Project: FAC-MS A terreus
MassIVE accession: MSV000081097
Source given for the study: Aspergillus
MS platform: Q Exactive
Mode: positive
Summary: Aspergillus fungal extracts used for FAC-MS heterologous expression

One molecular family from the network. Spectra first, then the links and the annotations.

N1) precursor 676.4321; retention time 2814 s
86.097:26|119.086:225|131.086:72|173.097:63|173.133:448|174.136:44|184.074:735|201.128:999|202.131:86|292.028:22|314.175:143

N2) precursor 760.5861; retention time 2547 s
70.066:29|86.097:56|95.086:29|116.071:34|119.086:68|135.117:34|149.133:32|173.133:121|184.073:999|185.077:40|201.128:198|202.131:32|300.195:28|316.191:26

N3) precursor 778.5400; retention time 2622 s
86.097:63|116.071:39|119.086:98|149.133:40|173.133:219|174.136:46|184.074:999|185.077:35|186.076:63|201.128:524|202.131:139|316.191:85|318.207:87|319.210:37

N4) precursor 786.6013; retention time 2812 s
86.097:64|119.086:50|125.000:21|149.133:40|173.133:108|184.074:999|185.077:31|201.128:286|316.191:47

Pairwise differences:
N4 = N2 +C2H2 (26.015)
N4 = N3 +H8 (8.061)
N4 = N1 +C6H22O (110.169)

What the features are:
N4: Peaks explained: 201.128 C14H17O+, 184.074 C5H15NO4P+, 86.097 C5H12N+. [M+H]+ of PC 36:2, C44H84NO8P (rule-based lipid annotation).
N2: Level 3: PC 34:1 | C42H82NO8P | [M+H]+.
N3: phosphatidylcholine; PC 36:6; C44H76NO8P; [M+H]+.
N1: Main product ions: 201.128 C14H17O+, 184.074 C5H15NO4P+, 131.086 C10H11+, 119.086 C9H11+. ether phosphatidylcholine; PC O-30:8; C38H62NO7P; [M+H]+.
